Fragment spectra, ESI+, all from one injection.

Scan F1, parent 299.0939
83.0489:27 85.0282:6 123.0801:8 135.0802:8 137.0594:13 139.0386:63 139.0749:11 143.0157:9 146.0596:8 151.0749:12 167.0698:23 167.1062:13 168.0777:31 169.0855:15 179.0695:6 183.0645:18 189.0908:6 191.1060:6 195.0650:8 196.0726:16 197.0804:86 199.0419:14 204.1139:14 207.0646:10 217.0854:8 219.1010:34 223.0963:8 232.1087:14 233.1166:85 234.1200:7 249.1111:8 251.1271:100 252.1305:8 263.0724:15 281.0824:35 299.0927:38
Ion C14H19O5S+, likely [M+H]+ of C14H18O5S; structure open. Elutes at 3.5 min.
Annotated peaks: 83.0489 = C5H7O+; 85.0282 = C4H5O2+; 123.0801 = C8H11O+; 135.0802 = C9H11O+; 137.0594 = C8H9O2+; 139.0386 = C7H7O3+; 139.0749 = C8H11O2+; 143.0157 = C6H7O2S+; 151.0749 = C9H11O2+; 167.0698 = C9H11O3+; 167.1062 = C10H15O2+; 168.0777 = C9H12O3+•; 169.0855 = C9H13O3+; 179.0695 = C10H11O3+; 183.0645 = C9H11O4+; 189.0908 = C12H13O2+; 191.1060 = C12H15O2+; 195.0650 = C10H11O4+; 196.0726 = C10H12O4+•; 197.0804 = C10H13O4+; 199.0419 = C9H11O3S+; 204.1139 = C13H16O2+•; 207.0646 = C11H11O4+; 217.0854 = C13H13O3+; 219.1010 = C13H15O3+; 223.0963 = C12H15O4+; 232.1087 = C14H16O3+•; 233.1166 = C14H17O3+; 249.1111 = C14H17O4+; 251.1271 = C14H19O4+; 263.0724 = C14H15O3S+; 281.0824 = C14H17O4S+; 299.0927 = precursor

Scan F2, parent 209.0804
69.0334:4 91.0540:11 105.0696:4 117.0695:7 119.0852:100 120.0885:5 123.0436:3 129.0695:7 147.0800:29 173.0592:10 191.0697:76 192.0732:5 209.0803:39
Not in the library, but it fragments like 5-Methylmellein (Cc1ccc(O)c2c1CC(C)OC2=O) offset by +15.9949 = +O. Ion C11H13O4+, neutral C11H12O4. The link is tentative. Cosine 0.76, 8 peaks. Elutes at 3.5 min.
Annotated peaks: 91.0540 = C7H7+; 117.0695 = C9H9+; 119.0852 = C9H11+; 123.0436 = C7H7O2+; 129.0695 = C10H9+; 147.0800 = C10H11O+; 191.0697 = C11H11O3+; 209.0803 = precursor

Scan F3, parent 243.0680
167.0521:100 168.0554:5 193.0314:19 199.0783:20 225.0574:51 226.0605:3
Ion C11H15O4S+, likely [M+H]+ of C11H14O4S; structure open. Elutes at 3.6 min.
Annotated peaks: 167.0521 = C9H11OS+; 193.0314 = C10H9O2S+; 199.0783 = C10H15O2S+; 225.0574 = C11H13O3S+
Possible structures for C11H14O4S [M+H]+ (probability): COC(=CC(=O)O)C1=C(C)SC(C)CC1=O 44%; COC(=CC(=O)O)C1=C(C)SC(=O)CC1C 18%; 3,4-diethyl-5-methoxycarbonylthiophene-2-carboxylic acid, CCc1c(C(=O)O)sc(C(=O)OC)c1CC 3%; not listed 35%

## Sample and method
Source: Alternaria
Acquired on: Q Exactive
Study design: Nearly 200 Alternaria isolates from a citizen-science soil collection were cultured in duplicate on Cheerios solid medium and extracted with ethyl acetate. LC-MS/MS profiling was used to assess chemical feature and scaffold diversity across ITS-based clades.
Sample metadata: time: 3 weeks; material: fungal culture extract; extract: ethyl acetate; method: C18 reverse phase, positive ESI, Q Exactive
Title: Chemical and Genetic Fungal Diversity
MassIVE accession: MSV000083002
